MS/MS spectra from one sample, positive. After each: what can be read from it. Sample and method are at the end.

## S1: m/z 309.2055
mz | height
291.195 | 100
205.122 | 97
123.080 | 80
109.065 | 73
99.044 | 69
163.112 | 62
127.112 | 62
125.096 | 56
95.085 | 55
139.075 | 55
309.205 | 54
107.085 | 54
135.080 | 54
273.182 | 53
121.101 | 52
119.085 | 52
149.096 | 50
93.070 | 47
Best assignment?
Ion formula C18H29O4+; adduct and structure open. RT = 219 s.
Peak assignments: 93.070 C7H9+; 95.085 C7H11+; 99.044 C5H7O2+; 107.085 C8H11+; 109.065 C7H9O+; 119.085 C9H11+; 121.101 C9H13+; 123.080 C8H11O+; 125.096 C8H13O+; 127.112 C8H15O+; 135.080 C9H11O+; 139.075 C8H11O2+; 149.096 C10H13O+; 163.112 C11H15O+; 205.122 C13H17O2+; 291.195 C18H27O3+ loss of H2O; 309.205 precursor

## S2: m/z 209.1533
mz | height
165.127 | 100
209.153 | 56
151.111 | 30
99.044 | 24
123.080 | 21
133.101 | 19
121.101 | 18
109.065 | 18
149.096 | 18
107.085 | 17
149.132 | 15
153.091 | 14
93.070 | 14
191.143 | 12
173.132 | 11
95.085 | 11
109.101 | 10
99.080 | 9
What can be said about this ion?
Ion formula C13H21O2+; adduct and structure open. RT = 209 s.
Peak assignments: 93.070 C7H9+; 95.085 C7H11+; 99.044 C5H7O2+; 99.080 C6H11O+; 107.085 C8H11+; 109.065 C7H9O+; 109.101 C8H13+; 121.101 C9H13+ loss of C4H8O2; 123.080 C8H11O+ loss of C5H10O; 133.101 C10H13+ loss of C3H8O2; 149.096 C10H13O+ loss of C3H8O; 149.132 C11H17+ loss of C2H4O2; 151.111 C10H15O+ loss of C3H6O; 153.091 C9H13O2+ loss of C4H8; 165.127 C11H17O+ loss of C2H4O; 173.132 C13H17+ loss of 2 H2O; 191.143 C13H19O+ loss of H2O; 209.153 precursor

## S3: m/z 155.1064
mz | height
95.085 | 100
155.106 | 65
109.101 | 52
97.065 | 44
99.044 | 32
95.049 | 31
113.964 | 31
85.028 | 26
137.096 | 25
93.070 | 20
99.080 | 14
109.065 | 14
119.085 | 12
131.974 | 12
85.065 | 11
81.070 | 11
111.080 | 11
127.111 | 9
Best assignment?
Ion formula C9H15O2+; adduct and structure open. RT = 214 s.
Peak assignments: 81.070 C6H9+ loss of C3H6O2; 85.028 C4H5O2+ loss of C5H10; 85.065 C5H9O+ loss of C4H6O; 93.070 C7H9+ loss of C2H6O2; 95.049 C6H7O+ loss of C3H8O; 95.085 C7H11+ loss of C2H4O2; 97.065 C6H9O+ loss of C3H6O; 99.044 C5H7O2+ loss of C4H8; 99.080 C6H11O+ loss of C3H4O; 109.065 C7H9O+ loss of C2H6O; 109.101 C8H13+ loss of CH2O2; 111.080 C7H11O+ loss of C2H4O; 119.085 C9H11+ loss of 2 H2O; 127.111 C8H15O+ loss of CO; 137.096 C9H13O+ loss of H2O; 155.106 precursor

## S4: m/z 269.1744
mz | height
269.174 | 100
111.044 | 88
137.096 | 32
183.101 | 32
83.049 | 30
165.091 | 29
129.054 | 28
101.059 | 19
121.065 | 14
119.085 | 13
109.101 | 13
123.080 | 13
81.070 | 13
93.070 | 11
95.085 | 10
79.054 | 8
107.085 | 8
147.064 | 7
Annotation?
Ion formula C15H25O4+; adduct and structure open. RT = 223 s.
Peak assignments: 79.054 C6H7+; 81.070 C6H9+; 83.049 C5H7O+; 93.070 C7H9+; 95.085 C7H11+; 101.059 C5H9O2+; 107.085 C8H11+; 109.101 C8H13+; 111.044 C6H7O2+; 119.085 C9H11+; 121.065 C8H9O+; 123.080 C8H11O+; 129.054 C6H9O3+; 137.096 C9H13O+; 147.064 C6H11O4+; 165.091 C10H13O2+; 183.101 C10H15O3+ loss of C5H10O; 269.174 precursor

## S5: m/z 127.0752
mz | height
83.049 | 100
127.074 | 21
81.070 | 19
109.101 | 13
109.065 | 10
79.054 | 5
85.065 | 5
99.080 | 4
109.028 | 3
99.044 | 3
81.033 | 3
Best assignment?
Ion formula C7H11O2+; adduct and structure open. RT = 211 s.
Peak assignments: 79.054 C6H7+ loss of CH4O2; 81.070 C6H9+ loss of CH2O2; 83.049 C5H7O+ loss of C2H4O; 85.065 C5H9O+ loss of C2H2O; 99.080 C6H11O+ loss of CO; 109.065 C7H9O+ loss of H2O; 127.074 precursor

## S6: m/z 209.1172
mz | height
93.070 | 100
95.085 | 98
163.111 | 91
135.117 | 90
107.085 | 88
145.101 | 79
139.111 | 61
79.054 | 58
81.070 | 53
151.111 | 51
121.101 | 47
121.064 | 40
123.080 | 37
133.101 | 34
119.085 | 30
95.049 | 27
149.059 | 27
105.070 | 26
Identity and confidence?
Ion formula C12H17O3+; adduct and structure open. RT = 222 s.
Peak assignments: 79.054 C6H7+; 81.070 C6H9+; 93.070 C7H9+; 95.049 C6H7O+; 95.085 C7H11+; 105.070 C8H9+; 107.085 C8H11+; 119.085 C9H11+ loss of C3H6O3; 121.064 C8H9O+ loss of C4H8O2; 121.101 C9H13+ loss of C3H4O3; 123.080 C8H11O+ loss of C4H6O2; 133.101 C10H13+ loss of C2H4O3; 135.117 C10H15+ loss of C2H2O3; 139.111 C9H15O+ loss of C3H2O2; 145.101 C11H13+ loss of CH2O2 + H2O; 149.059 C9H9O2+ loss of C3H8O; 151.111 C10H15O+ loss of C2H2O2; 163.111 C11H15O+ loss of CH2O2

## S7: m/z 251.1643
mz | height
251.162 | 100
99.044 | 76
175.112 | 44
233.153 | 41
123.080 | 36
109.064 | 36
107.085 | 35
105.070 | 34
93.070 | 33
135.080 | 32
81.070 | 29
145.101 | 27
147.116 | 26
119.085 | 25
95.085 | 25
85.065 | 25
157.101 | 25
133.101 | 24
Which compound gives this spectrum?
Ion formula C15H23O3+; adduct and structure open. RT = 215 s.
Peak assignments: 81.070 C6H9+; 85.065 C5H9O+; 93.070 C7H9+; 95.085 C7H11+; 99.044 C5H7O2+; 105.070 C8H9+; 107.085 C8H11+; 109.064 C7H9O+; 119.085 C9H11+; 123.080 C8H11O+; 133.101 C10H13+; 135.080 C9H11O+; 145.101 C11H13+; 147.116 C11H15+; 157.101 C12H13+ loss of C3H10O3; 175.112 C12H15O+ loss of C3H8O2; 233.153 C15H21O2+ loss of H2O; 251.162 precursor

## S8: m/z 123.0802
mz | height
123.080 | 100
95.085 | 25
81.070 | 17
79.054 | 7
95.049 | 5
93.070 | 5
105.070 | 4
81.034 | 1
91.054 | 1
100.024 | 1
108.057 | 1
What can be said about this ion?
Ion formula C8H11O+; adduct and structure open. RT = 213 s.
Peak assignments: 79.054 C6H7+ loss of C2H4O; 81.034 C5H5O+ loss of C3H6; 81.070 C6H9+ loss of C2H2O; 93.070 C7H9+ loss of CH2O; 95.049 C6H7O+ loss of C2H4; 95.085 C7H11+ loss of CO; 105.070 C8H9+ loss of H2O; 123.080 precursor

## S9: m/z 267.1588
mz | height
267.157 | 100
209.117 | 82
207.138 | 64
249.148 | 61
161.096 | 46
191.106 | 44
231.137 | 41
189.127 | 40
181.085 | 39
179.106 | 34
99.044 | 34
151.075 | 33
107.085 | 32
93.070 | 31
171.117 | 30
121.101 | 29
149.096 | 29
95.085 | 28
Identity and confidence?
Ion formula C15H23O4+; adduct and structure open. RT = 224 s.
Peak assignments: 93.070 C7H9+; 95.085 C7H11+; 99.044 C5H7O2+; 107.085 C8H11+; 121.101 C9H13+; 149.096 C10H13O+; 151.075 C9H11O2+; 161.096 C11H13O+; 171.117 C13H15+ loss of C2H8O4; 179.106 C11H15O2+ loss of C4H8O2; 181.085 C10H13O3+ loss of C5H10O; 189.127 C13H17O+ loss of C2H6O3; 191.106 C12H15O2+ loss of C3H8O2; 207.138 C13H19O2+ loss of C2H4O2; 209.117 C12H17O3+ loss of C3H6O; 231.137 C15H19O2+ loss of 2 H2O; 249.148 C15H21O3+ loss of H2O; 267.157 precursor

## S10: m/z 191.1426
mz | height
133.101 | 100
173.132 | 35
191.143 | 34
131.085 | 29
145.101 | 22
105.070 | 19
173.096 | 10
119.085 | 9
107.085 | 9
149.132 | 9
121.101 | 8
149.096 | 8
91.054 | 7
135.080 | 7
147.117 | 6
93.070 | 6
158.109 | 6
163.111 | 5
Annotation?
Ion formula C13H19O+; adduct and structure open. RT = 222 s.
Peak assignments: 91.054 C7H7+; 93.070 C7H9+ loss of C6H10O; 105.070 C8H9+ loss of C5H10O; 107.085 C8H11+ loss of C5H8O; 119.085 C9H11+ loss of C4H8O; 121.101 C9H13+ loss of C4H6O; 131.085 C10H11+ loss of C3H8O; 133.101 C10H13+ loss of C3H6O; 135.080 C9H11O+ loss of C4H8; 145.101 C11H13+ loss of C2H6O; 147.117 C11H15+ loss of C2H4O; 149.096 C10H13O+ loss of C3H6; 149.132 C11H17+ loss of C2H2O; 163.111 C11H15O+ loss of C2H4; 173.132 C13H17+ loss of H2O; 191.143 precursor

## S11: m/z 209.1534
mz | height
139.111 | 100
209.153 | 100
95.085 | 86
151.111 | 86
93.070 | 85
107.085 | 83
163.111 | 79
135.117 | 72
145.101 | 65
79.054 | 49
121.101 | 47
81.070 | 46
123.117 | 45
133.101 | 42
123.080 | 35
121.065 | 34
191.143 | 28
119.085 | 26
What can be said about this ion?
Ion formula C13H21O2+; adduct and structure open. RT = 221 s.
Peak assignments: 79.054 C6H7+; 81.070 C6H9+; 93.070 C7H9+; 95.085 C7H11+; 107.085 C8H11+; 119.085 C9H11+ loss of C4H10O2; 121.065 C8H9O+ loss of C5H12O; 121.101 C9H13+ loss of C4H8O2; 123.080 C8H11O+ loss of C5H10O; 123.117 C9H15+ loss of C4H6O2; 133.101 C10H13+ loss of C3H8O2; 135.117 C10H15+ loss of C3H6O2; 139.111 C9H15O+ loss of C4H6O; 145.101 C11H13+ loss of C2H8O2; 151.111 C10H15O+ loss of C3H6O; 163.111 C11H15O+ loss of C2H6O; 191.143 C13H19O+ loss of H2O; 209.153 precursor

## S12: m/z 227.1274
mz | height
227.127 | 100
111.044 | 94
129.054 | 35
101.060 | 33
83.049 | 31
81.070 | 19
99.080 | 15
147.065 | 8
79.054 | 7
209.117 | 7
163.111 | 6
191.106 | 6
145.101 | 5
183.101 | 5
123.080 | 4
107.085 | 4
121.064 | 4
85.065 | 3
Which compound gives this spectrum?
Ion formula C12H19O4+; adduct and structure open. RT = 218 s.
Peak assignments: 79.054 C6H7+; 81.070 C6H9+; 83.049 C5H7O+; 99.080 C6H11O+; 101.060 C5H9O2+; 107.085 C8H11+; 111.044 C6H7O2+; 123.080 C8H11O+; 129.054 C6H9O3+ loss of C6H10O; 145.101 C11H13+ loss of CH6O4; 147.065 C6H11O4+ loss of C6H8; 163.111 C11H15O+ loss of CH2O2 + H2O; 183.101 C10H15O3+ loss of C2H4O; 191.106 C12H15O2+ loss of 2 H2O; 209.117 C12H17O3+ loss of H2O; 227.127 precursor

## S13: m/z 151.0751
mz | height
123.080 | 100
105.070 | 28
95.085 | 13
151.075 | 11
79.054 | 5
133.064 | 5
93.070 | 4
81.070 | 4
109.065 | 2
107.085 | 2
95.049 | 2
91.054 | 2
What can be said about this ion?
Ion formula C9H11O2+; adduct and structure open. RT = 212 s.
Peak assignments: 79.054 C6H7+ loss of C3H4O2; 93.070 C7H9+ loss of C2H2O2; 95.085 C7H11+ loss of C2O2; 105.070 C8H9+ loss of CH2O2; 123.080 C8H11O+ loss of CO; 133.064 C9H9O+ loss of H2O; 151.075 precursor

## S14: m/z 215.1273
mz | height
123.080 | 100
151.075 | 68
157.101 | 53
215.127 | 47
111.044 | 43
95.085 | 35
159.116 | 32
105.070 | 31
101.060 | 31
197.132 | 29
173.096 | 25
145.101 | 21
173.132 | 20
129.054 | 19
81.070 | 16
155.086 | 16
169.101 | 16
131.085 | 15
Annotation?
Likely formula C11H18O4 ([M+H]+, ion C11H19O4+). RT = 211 s.
Peak assignments: 81.070 C6H9+; 95.085 C7H11+; 101.060 C5H9O2+; 105.070 C8H9+; 111.044 C6H7O2+; 123.080 C8H11O+ loss of C3H8O3; 129.054 C6H9O3+ loss of C5H10O; 131.085 C10H11+ loss of CH8O4; 151.075 C9H11O2+ loss of C2H8O2; 215.127 precursor

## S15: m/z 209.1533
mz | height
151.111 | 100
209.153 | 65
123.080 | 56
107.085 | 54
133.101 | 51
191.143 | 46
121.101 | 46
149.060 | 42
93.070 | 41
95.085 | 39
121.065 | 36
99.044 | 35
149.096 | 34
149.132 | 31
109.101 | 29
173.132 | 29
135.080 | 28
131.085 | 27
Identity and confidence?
Ion formula C13H21O2+; adduct and structure open. RT = 215 s.
Peak assignments: 93.070 C7H9+; 95.085 C7H11+; 99.044 C5H7O2+; 107.085 C8H11+; 109.101 C8H13+; 121.065 C8H9O+ loss of C5H12O; 121.101 C9H13+ loss of C4H8O2; 123.080 C8H11O+ loss of C5H10O; 131.085 C10H11+ loss of C3H10O2; 133.101 C10H13+ loss of C3H8O2; 135.080 C9H11O+ loss of C4H10O; 149.096 C10H13O+ loss of C3H8O; 149.132 C11H17+ loss of C2H4O2; 151.111 C10H15O+ loss of C3H6O; 173.132 C13H17+ loss of 2 H2O; 191.143 C13H19O+ loss of H2O; 209.153 precursor

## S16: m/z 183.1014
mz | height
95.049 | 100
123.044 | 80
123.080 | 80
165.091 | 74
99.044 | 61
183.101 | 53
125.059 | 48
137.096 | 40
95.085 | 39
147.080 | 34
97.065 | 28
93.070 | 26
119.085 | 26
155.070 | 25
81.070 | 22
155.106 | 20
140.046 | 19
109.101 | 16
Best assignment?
Ion formula C10H15O3+; adduct and structure open. RT = 212 s.
Peak assignments: 81.070 C6H9+; 93.070 C7H9+ loss of C3H6O3; 95.049 C6H7O+ loss of C4H8O2; 95.085 C7H11+ loss of C3H4O3; 97.065 C6H9O+ loss of C4H6O2; 99.044 C5H7O2+ loss of C5H8O; 109.101 C8H13+ loss of C2H2O3; 119.085 C9H11+ loss of CH2O2 + H2O; 123.044 C7H7O2+ loss of C3H8O; 123.080 C8H11O+ loss of C2H4O2; 125.059 C7H9O2+ loss of C3H6O; 137.096 C9H13O+ loss of CH2O2; 140.046 C7H8O3+•; 147.080 C10H11O+ loss of 2 H2O; 155.070 C8H11O3+ loss of C2H4; 155.106 C9H15O2+ loss of CO; 165.091 C10H13O2+ loss of H2O; 183.101 precursor

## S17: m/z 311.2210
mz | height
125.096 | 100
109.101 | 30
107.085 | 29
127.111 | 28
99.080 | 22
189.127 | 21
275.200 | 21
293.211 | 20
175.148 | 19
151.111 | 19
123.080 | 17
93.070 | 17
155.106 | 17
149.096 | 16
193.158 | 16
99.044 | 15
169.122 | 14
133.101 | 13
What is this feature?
Ion formula C18H31O4+; adduct and structure open. RT = 224 s.
Peak assignments: 93.070 C7H9+; 99.044 C5H7O2+; 99.080 C6H11O+; 107.085 C8H11+; 109.101 C8H13+; 123.080 C8H11O+; 125.096 C8H13O+; 127.111 C8H15O+; 133.101 C10H13+; 149.096 C10H13O+; 151.111 C10H15O+; 155.106 C9H15O2+; 169.122 C10H17O2+; 175.148 C13H19+; 193.158 C13H21O+; 275.200 C18H27O2+ loss of 2 H2O; 293.211 C18H29O3+ loss of H2O

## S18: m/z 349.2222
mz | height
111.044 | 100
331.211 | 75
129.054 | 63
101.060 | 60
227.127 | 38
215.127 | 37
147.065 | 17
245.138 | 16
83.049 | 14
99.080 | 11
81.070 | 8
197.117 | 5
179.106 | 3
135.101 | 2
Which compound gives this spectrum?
Tentative composition C17H33O7+. Another ion of the same compound would help confirm this. RT = 219 s.
Peak assignments: 81.070 C6H9+; 83.049 C5H7O+; 99.080 C6H11O+; 101.060 C5H9O2+; 111.044 C6H7O2+; 129.054 C6H9O3+; 147.065 C6H11O4+; 215.127 C11H19O4+; 245.138 C12H21O5+; 331.211 C17H31O6+ loss of H2O

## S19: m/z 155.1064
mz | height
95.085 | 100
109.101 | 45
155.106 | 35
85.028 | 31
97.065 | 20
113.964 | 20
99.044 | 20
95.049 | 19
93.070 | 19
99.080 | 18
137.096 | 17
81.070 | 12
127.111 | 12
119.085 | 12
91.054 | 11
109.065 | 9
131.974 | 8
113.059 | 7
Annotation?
Ion formula C9H15O2+; adduct and structure open. RT = 225 s.
Peak assignments: 81.070 C6H9+ loss of C3H6O2; 85.028 C4H5O2+ loss of C5H10; 91.054 C7H7+ loss of C2H8O2; 93.070 C7H9+ loss of C2H6O2; 95.049 C6H7O+ loss of C3H8O; 95.085 C7H11+ loss of C2H4O2; 97.065 C6H9O+ loss of C3H6O; 99.044 C5H7O2+ loss of C4H8; 99.080 C6H11O+ loss of C3H4O; 109.065 C7H9O+ loss of C2H6O; 109.101 C8H13+ loss of CH2O2; 113.059 C6H9O2+ loss of C3H6; 119.085 C9H11+ loss of 2 H2O; 127.111 C8H15O+ loss of CO; 137.096 C9H13O+ loss of H2O; 155.106 precursor

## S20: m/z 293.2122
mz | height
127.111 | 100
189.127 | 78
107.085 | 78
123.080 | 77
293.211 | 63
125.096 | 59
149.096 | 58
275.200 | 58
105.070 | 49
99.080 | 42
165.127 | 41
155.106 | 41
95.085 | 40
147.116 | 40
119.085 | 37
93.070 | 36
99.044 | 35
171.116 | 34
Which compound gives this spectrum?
Ion formula C18H29O3+; adduct and structure open. RT = 221 s.
Peak assignments: 93.070 C7H9+; 95.085 C7H11+; 99.044 C5H7O2+; 99.080 C6H11O+; 105.070 C8H9+; 107.085 C8H11+; 119.085 C9H11+; 123.080 C8H11O+; 125.096 C8H13O+; 127.111 C8H15O+; 147.116 C11H15+; 149.096 C10H13O+; 155.106 C9H15O2+; 165.127 C11H17O+; 189.127 C13H17O+; 275.200 C18H27O2+ loss of H2O; 293.211 precursor

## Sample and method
Study organism: Homo sapiens
MS platform: Q Exactive
Preparation in this study: Surfaces swabbed about 1 min with ethanol-moistened swabs; metabolites extracted with ethanol; analysed by LC-MS on a Q Exactive.
Extract: ethanol
Material: surface swab
Setting: house
Title: Homechem LCMS data
